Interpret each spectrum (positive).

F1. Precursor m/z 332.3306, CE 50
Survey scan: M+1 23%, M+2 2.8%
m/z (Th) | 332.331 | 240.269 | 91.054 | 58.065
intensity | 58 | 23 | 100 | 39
Benzyl-dimethyl-tetradecylammonium, CCCCCCCCCCCCCC[N+](C)(C)Cc1ccccc1 or a close isomer (C23H42N, [M]+). Likely class: Benzene and substituted derivatives. Observed at 7.2 min.
Structure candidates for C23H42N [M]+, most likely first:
97% Benzyl-dimethyl-tetradecylammonium, CCCCCCCCCCCCCC[N+](C)(C)Cc1ccccc1
3% not listed
Assigned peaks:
58.065 C3H8N+
91.054 C7H7+
240.269 C16H34N+ loss of C7H8
332.331 precursor

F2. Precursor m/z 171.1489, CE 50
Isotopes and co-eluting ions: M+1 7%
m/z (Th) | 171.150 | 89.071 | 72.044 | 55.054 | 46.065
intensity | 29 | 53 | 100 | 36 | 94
Ion C9H19N2O+, likely [M+H]+ of C9H18N2O; structure open. Likely class: Organic carbonic acids and derivatives. Observed at 7.2 min.
Structure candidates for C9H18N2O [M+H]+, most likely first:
31% 3-Cyclohexyl-1,1-dimethylurea, CN(C)C(=O)NC1CCCCC1
69% not listed
Assigned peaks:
46.065 C2H8N+
55.054 C4H7+
72.044 C3H6NO+ loss of C6H13N
89.071 C3H9N2O+ loss of C6H10
171.150 precursor

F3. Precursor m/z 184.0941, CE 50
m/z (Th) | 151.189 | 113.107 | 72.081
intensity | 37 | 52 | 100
Composition C7H15NNaO3+; not identified further. Another ion of the same compound would help confirm this. Observed at 7.2 min.
Assigned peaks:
72.081 C4H10N+

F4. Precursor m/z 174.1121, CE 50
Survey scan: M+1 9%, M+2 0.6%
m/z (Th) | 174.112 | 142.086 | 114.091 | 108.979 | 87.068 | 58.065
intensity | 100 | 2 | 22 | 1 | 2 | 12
Composition C8H16NO3+; not identified further. Observed at 7.2 min.
Structure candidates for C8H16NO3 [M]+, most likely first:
12% COC(=O)C1CC(O)C[N+]1(C)C (in silico)
7% COC(=O)C1C(O)CC[N+]1(C)C (in silico)
81% not listed
Assigned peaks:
58.065 C3H8N+
114.091 C6H12NO+ loss of C2H4O2
142.086 C7H12NO2+ loss of CH4O
174.112 precursor

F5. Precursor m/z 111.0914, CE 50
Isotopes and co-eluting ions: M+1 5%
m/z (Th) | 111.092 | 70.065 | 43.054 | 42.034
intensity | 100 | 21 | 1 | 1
Composition C6H11N2+; not identified further. Observed at 7.2 min.
Assigned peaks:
42.034 C2H4N+ loss of C4H7N
43.054 C3H7+ loss of C3H4N2
70.065 C4H8N+ loss of C2H3N
111.092 precursor

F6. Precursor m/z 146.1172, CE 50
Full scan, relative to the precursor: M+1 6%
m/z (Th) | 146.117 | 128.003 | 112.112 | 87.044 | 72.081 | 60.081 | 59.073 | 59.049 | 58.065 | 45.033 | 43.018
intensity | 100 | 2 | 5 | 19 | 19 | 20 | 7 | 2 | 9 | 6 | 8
Composition C7H16NO2+; not identified further. Observed at 7.2 min.
Structure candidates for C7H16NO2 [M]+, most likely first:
26% 1-carboxypropan-2-yl(trimethyl)azanium, CC(CC(=O)O)[N+](C)(C)C
5% 2-carboxypropyl(trimethyl)azanium, CC(C[N+](C)(C)C)C(=O)O
5% Deoxycarnitine, C[N+](C)(C)CCCC(=O)O
4% (2-hydroxy-3-oxobutyl)-trimethylazanium, CC(=O)C(O)C[N+](C)(C)C
4% 1-acetyloxyethyl(trimethyl)azanium, CC(=O)OC(C)[N+](C)(C)C
56% not listed
Assigned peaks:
43.018 C2H3O+
45.033 C2H5O+
58.065 C3H8N+ loss of C4H8O2
59.049 C3H7O+ loss of C4H9NO
60.081 C3H10N+ loss of C4H6O2
72.081 C4H10N+ loss of C3H6O2
87.044 C4H7O2+ loss of C3H9N
146.117 precursor

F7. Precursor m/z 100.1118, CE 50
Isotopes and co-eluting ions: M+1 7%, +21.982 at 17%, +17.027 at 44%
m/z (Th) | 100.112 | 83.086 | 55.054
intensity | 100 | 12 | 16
Composition C6H14N+; not identified further. Observed at 7.2 min.
Assigned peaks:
55.054 C4H7+ loss of C2H7N
83.086 C6H11+ loss of NH3
100.112 precursor

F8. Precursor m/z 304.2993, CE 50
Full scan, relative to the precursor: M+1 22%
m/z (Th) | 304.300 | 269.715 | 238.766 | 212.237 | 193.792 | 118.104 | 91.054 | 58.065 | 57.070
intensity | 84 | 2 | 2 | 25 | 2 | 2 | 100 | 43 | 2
Composition C21H38N+; not identified further. Likely class: Benzene and substituted derivatives. Observed at 7.2 min.
Assigned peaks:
58.065 C3H8N+
91.054 C7H7+
212.237 C14H30N+ loss of C7H8
304.300 precursor

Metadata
Organism or sample type: Homo sapiens (uninfected)
MS platform: Thermo Orbitrap Exploris 240
Health: uninfected
Time: 12 h
Dose: 41 µM
Material: red blood cells
Run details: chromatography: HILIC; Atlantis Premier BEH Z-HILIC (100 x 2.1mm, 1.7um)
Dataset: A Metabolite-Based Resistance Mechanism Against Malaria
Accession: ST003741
